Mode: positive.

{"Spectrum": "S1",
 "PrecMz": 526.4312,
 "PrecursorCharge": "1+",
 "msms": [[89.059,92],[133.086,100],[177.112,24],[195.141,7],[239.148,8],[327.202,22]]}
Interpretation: Ion C27H60NO8+, likely [M+NH4]+ of C27H56O8; structure open. Class: Organooxygen compounds. Estimated probability 0.98. RT 1340 s. CE 30.
Peaks: m/z 239.148 C10H23O6+ | m/z 327.202 C14H31O8+
Possible structures for C27H56O8 [M+NH4]+ (probability): CCCCCCCCCCCCCOCCOCCOCCOCCOCCOCCOCCO: 0.19 | CCCCCCCCCCCC(C)OCCOCCOCCOCCOCCOCCOCCO (in silico): 0.10 | none of these: 0.71

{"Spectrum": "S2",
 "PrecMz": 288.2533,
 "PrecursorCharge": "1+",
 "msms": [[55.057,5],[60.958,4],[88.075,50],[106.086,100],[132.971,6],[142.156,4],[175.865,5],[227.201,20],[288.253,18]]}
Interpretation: [M+H]+ of C16H33NO3: Lauryl diethanolamide, CCCCCCCCCCCC(=O)N(CCO)CCO, or an isomer much like it. Class: Fatty Acyls. Estimated probability 0.98. RT 1337 s. CE 30.
Peaks: m/z 88.075 C4H10NO+ | m/z 106.086 C4H12NO2+ | m/z 227.201 C14H27O2+ (loss of C2H7NO) | m/z 288.253 precursor
Possible structures for C16H33NO3 [M+H]+ (probability): Lauryl diethanolamide, CCCCCCCCCCCC(=O)N(CCO)CCO: 0.16 | none of these: 0.84

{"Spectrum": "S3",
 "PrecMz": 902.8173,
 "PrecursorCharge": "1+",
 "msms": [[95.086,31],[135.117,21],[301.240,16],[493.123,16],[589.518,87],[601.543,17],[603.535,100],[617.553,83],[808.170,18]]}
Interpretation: Level 3: TG 54:3 | C57H104O6 | [M+NH4]+. RT 1333 s. CE 30.
Peaks: m/z 95.086 C7H11+ | m/z 135.117 C10H15+ | m/z 301.240 C20H31NO+• | m/z 589.518 C38H69O4+ | m/z 601.543 C39H71NO3+• | m/z 603.535 C39H71O4+

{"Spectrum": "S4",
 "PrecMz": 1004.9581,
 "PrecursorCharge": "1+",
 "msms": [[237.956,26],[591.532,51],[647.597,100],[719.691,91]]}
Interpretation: Ion formula probably C64H126NO6+. RT 1332 s. CE 30.
Peaks: m/z 647.597 C42H79O4+ | m/z 719.691 C47H91O4+

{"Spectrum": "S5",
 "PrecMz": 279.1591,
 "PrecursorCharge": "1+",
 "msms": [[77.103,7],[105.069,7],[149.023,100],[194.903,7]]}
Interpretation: Composition C16H23O4+; not identified further. Class: Benzene and substituted derivatives. Estimated probability 1.00. RT 1341 s. CE 30.
Peaks: m/z 105.069 C8H9+ | m/z 149.023 C8H5O3+
Possible structures for C16H22O4 [M+H]+ (probability): Diisobutyl phthalate, CC(C)COC(=O)c1ccccc1C(=O)OCC(C)C: 0.26 | Dibutyl phthalate, CCCCOC(=O)c1ccccc1C(=O)OCCCC: 0.05 | none of these: 0.69

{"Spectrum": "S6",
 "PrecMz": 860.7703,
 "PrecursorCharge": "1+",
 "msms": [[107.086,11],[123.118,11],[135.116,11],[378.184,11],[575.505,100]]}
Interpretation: triacylglycerol; TG 51:3; C54H98O6; [M+NH4]+. Sum composition; the individual chains are not resolved. RT 1338 s. CE 30.
Peaks: m/z 107.086 C8H11+ | m/z 135.116 C10H15+

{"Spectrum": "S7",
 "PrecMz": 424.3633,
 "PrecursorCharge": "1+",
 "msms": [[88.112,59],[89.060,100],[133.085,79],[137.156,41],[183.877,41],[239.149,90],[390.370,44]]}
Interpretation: Composition C22H50NO6+; not identified further. Class: Organooxygen compounds. Estimated probability 1.00. RT 1333 s. CE 30.
Peaks: m/z 239.149 C10H23O6+

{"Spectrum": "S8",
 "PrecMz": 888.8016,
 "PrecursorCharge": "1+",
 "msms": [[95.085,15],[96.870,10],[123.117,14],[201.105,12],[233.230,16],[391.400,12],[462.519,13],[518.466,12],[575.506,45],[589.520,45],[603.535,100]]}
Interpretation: Lipid: TG 53:3 (C56H102O6, [M+NH4]+). RT 1334 s. CE 30.
Peaks: m/z 95.085 C7H11+ | m/z 123.117 C9H15+ | m/z 589.520 C38H69O4+ | m/z 603.535 C39H71O4+

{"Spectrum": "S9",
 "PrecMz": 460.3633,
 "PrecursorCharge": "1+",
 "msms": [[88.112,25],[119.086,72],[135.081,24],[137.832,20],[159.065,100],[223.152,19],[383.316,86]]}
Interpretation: Composition C25H50NO6+; not identified further. Class: Glycerolipids. Estimated probability 0.99. RT 1342 s. CE 30.
Peaks: m/z 119.086 C9H11+ | m/z 135.081 C9H11O+ | m/z 159.065 C7H11O4+ | m/z 383.316 C23H43O4+ (loss of C2H7NO2)

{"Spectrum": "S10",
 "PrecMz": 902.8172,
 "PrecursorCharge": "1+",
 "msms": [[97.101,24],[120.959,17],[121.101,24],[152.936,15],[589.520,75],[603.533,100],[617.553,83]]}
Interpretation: Lipid: TG 54:3 (C57H104O6, [M+NH4]+). RT 1338 s. CE 30.
Peaks: m/z 97.101 C7H13+ | m/z 121.101 C9H13+ | m/z 603.533 C39H71O4+

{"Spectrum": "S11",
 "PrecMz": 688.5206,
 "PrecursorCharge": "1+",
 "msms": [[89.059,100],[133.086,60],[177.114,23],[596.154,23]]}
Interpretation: Composition C34H74NO12+; not identified further. Class: Organooxygen compounds. Estimated probability 0.98. RT 1334 s. CE 30.
Peaks: m/z 89.059 C4H9O2+ | m/z 133.086 C6H13O3+ | m/z 177.114 C11H15NO+•

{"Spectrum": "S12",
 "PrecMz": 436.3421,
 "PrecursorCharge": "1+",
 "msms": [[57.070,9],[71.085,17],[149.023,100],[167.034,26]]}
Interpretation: Ion C26H46NO4+, likely [M+NH4]+ of C26H42O4; structure open. Estimated probability 0.96. RT 1337 s. CE 30.
Peaks: m/z 57.070 C4H9+ | m/z 71.085 C5H11+ | m/z 149.023 C8H5O3+ | m/z 167.034 C8H7O4+

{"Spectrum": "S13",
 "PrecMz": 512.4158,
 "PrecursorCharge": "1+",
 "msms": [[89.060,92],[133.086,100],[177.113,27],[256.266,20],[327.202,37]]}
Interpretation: Ion C26H58NO8+, likely [M+NH4]+ of C26H54O8; structure open. Class: Organooxygen compounds. Estimated probability 0.96. RT 1335 s. CE 30.
Peaks: m/z 89.060 C4H9O2+ | m/z 133.086 C6H13O3+
Possible structures for C26H54O8 [M+NH4]+ (probability): Dodecylheptaglycol, CCCCCCCCCCCCOCCOCCOCCOCCOCCOCCOCCO: 0.30 | CCCCCCCCCCC(C)OCCOCCOCCOCCOCCOCCOCCO (in silico): 0.05 | none of these: 0.65

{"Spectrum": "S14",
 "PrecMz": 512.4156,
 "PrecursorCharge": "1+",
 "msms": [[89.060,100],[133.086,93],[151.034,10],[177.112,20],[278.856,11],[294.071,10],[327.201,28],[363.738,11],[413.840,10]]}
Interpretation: Ion C26H58NO8+, likely [M+NH4]+ of C26H54O8; structure open. Class: Organooxygen compounds. Estimated probability 0.95. RT 1340 s. CE 30.
Peaks: m/z 89.060 C4H9O2+ | m/z 133.086 C6H13O3+ | m/z 177.112 C8H17O4+ | m/z 327.201 C14H31O8+
Possible structures for C26H54O8 [M+NH4]+ (probability): Dodecylheptaglycol, CCCCCCCCCCCCOCCOCCOCCOCCOCCOCCOCCO: 0.30 | CCCCCCCCCCC(C)OCCOCCOCCOCCOCCOCCOCCO (in silico): 0.05 | none of these: 0.65

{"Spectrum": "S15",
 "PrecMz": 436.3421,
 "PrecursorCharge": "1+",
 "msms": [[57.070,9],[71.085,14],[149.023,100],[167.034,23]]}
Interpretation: Ion C26H46NO4+, likely [M+NH4]+ of C26H42O4; structure open. Estimated probability 0.96. RT 1342 s. CE 30.
Peaks: m/z 57.070 C4H9+ | m/z 71.085 C5H11+ | m/z 149.023 C8H5O3+ | m/z 167.034 C8H7O4+

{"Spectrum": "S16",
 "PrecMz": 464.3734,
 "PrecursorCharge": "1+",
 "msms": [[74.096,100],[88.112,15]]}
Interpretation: Ion formula probably C28H50NO4+. Estimated probability 0.85. RT 1338 s. CE 30.
Peaks: m/z 74.096 C4H12N+ | m/z 88.112 C5H14N+

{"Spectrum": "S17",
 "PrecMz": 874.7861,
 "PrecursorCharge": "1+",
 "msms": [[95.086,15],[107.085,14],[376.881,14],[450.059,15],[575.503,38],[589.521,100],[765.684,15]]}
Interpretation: triacylglycerol; TG 52:3; C55H100O6; [M+NH4]+. RT 1336 s. CE 30.
Peaks: m/z 95.086 C7H11+ | m/z 107.085 C8H11+ | m/z 575.503 C37H67O4+

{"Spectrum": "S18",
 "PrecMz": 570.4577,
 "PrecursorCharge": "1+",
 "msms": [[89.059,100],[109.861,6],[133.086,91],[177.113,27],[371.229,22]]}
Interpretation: Ion C29H64NO9+, likely [M+NH4]+ of C29H60O9; structure open. Class: Organooxygen compounds. Estimated probability 0.96. RT 1334 s. CE 30.
Peaks: m/z 89.059 C4H9O2+ | m/z 133.086 C6H13O3+ | m/z 177.113 C8H17O4+
Possible structures for C29H60O9 [M+NH4]+ (probability): CCCCCCCCCCCC(C)OCCOCCOCCOCCOCCOCCOCCOCCO: 0.26 | CCCCCCCCCCCCCOCCOCCOCCOCCOCCOCCOCCOCCO: 0.14 | CCCCCCCCCCC(CC)OCCOCCOCCOCCOCCOCCOCCOCCO (in silico): 0.04 | CCCCCCC(CCCCCC)OCCOCCOCCOCCOCCOCCOCCOCCO (in silico): 0.03 | none of these: 0.53

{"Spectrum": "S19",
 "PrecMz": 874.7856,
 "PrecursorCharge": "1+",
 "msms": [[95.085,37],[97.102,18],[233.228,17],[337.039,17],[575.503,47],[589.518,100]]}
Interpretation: triacylglycerol; TG 52:3; C55H100O6; [M+NH4]+. RT 1341 s. CE 30.
Peaks: m/z 95.085 C7H11+ | m/z 97.102 C7H13+ | m/z 575.503 C37H67O4+ | m/z 589.518 C38H69O4+

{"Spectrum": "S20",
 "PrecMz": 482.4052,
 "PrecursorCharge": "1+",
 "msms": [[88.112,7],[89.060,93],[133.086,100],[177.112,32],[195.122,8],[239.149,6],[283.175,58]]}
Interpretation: Ion C25H56NO7+, likely [M+NH4]+ of C25H52O7; structure open. Class: Organooxygen compounds. Estimated probability 0.93. RT 1334 s. CE 30.
Peaks: m/z 195.122 C8H19O5+ | m/z 239.149 C10H23O6+ | m/z 283.175 C12H27O7+
Possible structures for C25H52O7 [M+NH4]+ (probability): CCCCCCCCCCCCCOCCOCCOCCOCCOCCOCCO: 0.28 | CCCCCCCCCCCC(C)OCCOCCOCCOCCOCCOCCO (in silico): 0.06 | none of these: 0.66

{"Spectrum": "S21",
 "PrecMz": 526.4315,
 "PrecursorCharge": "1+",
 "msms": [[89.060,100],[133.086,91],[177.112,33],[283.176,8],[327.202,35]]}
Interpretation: Ion C27H60NO8+, likely [M+NH4]+ of C27H56O8; structure open. Class: Organooxygen compounds. Estimated probability 0.99. RT 1335 s. CE 30.
Possible structures for C27H56O8 [M+NH4]+ (probability): CCCCCCCCCCCCCOCCOCCOCCOCCOCCOCCOCCO: 0.19 | CCCCCCCCCCCC(C)OCCOCCOCCOCCOCCOCCOCCO (in silico): 0.10 | none of these: 0.71

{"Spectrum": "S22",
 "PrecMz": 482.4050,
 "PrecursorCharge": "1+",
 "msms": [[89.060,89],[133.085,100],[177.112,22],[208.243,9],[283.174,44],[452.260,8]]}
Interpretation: Ion C25H56NO7+, likely [M+NH4]+ of C25H52O7; structure open. Class: Organooxygen compounds. Estimated probability 0.93. RT 1339 s. CE 30.
Possible structures for C25H52O7 [M+NH4]+ (probability): CCCCCCCCCCCCCOCCOCCOCCOCCOCCOCCO: 0.28 | CCCCCCCCCCCC(C)OCCOCCOCCOCCOCCOCCO (in silico): 0.06 | none of these: 0.66

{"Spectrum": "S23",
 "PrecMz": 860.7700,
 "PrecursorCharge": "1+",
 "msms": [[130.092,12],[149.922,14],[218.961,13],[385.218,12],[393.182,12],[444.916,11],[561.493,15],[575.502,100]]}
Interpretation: Lipid: TG 51:3 (C54H98O6, [M+NH4]+). RT 1332 s. CE 30.
Peaks: m/z 575.502 C37H67O4+

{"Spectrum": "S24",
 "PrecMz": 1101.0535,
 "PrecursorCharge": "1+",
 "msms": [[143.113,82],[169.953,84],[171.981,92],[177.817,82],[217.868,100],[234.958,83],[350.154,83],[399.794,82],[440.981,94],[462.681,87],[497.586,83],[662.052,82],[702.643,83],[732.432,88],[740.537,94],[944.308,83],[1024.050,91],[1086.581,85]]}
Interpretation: Unknown. RT 1342 s. CE 30.

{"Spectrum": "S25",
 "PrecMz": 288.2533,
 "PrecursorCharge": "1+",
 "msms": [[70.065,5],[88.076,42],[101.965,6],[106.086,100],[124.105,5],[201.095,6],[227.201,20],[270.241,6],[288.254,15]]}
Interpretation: Level 2: Lauryl diethanolamide | C16H33NO3 | [M+H]+ | CCCCCCCCCCCC(=O)N(CCO)CCO The spectrum does not place double bonds or branches. Belongs to Lipids and lipid-like molecules / Fatty Acyls. RT 1332 s. CE 30.
Peaks: m/z 70.065 C4H8N+ | m/z 88.076 C4H10NO+ | m/z 106.086 C4H12NO2+ | m/z 288.254 precursor

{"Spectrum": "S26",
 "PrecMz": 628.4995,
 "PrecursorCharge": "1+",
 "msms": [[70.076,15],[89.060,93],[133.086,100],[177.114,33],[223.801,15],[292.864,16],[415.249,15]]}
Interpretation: Composition C32H70NO10+; not identified further. Class: Organooxygen compounds. Estimated probability 0.96. RT 1332 s. CE 30.
Peaks: m/z 89.060 C4H9O2+ | m/z 133.086 C6H13O3+ | m/z 177.114 C11H15NO+•

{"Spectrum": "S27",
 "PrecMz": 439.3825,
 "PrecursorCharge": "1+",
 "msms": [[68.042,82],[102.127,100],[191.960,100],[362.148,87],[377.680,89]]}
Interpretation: No annotation. RT 1335 s. CE 30.

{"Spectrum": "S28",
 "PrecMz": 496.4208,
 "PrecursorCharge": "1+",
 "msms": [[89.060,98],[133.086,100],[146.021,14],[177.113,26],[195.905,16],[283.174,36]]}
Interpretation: Ion C26H58NO7+, likely [M+NH4]+ of C26H54O7; structure open. Class: Organooxygen compounds. Estimated probability 0.90. RT 1332 s. CE 30.
Peaks: m/z 283.174 C12H27O7+
Possible structures for C26H54O7 [M+NH4]+ (probability): 3,6,9,12,15,18-Hexaoxadotriacontan-1-ol, CCCCCCCCCCCCCCOCCOCCOCCOCCOCCOCCO: 0.30 | CCCCCCCCCCCCC(C)OCCOCCOCCOCCOCCOCCO (in silico): 0.07 | none of these: 0.63

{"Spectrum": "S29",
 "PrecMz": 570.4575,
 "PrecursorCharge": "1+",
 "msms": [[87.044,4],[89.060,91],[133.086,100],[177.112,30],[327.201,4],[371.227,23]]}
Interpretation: Ion C29H64NO9+, likely [M+NH4]+ of C29H60O9; structure open. Class: Organooxygen compounds. Estimated probability 0.96. RT 1339 s. CE 30.
Peaks: m/z 87.044 C4H7O2+ | m/z 89.060 C4H9O2+ | m/z 133.086 C6H13O3+ | m/z 177.112 C8H17O4+ | m/z 327.201 C14H31O8+ | m/z 371.227 C16H35O9+
Possible structures for C29H60O9 [M+NH4]+ (probability): CCCCCCCCCCCC(C)OCCOCCOCCOCCOCCOCCOCCOCCO: 0.26 | CCCCCCCCCCCCCOCCOCCOCCOCCOCCOCCOCCOCCO: 0.14 | CCCCCCCCCCC(CC)OCCOCCOCCOCCOCCOCCOCCOCCO (in silico): 0.04 | CCCCCCC(CCCCCC)OCCOCCOCCOCCOCCOCCOCCOCCO (in silico): 0.03 | none of these: 0.53

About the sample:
Organism: Caenorhabditis elegans
Instrument: Thermo Orbitrap ID-X Tribrid
Method: positive mode lipidomics, C18
Material: whole worms (day 1 adults)
Time: day 1 adult
Medium: NGM plates with OP50, 51 mM NaCl
Genotype: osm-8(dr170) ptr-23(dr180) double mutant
Run details: sample source: C.Elegans tissue
Title: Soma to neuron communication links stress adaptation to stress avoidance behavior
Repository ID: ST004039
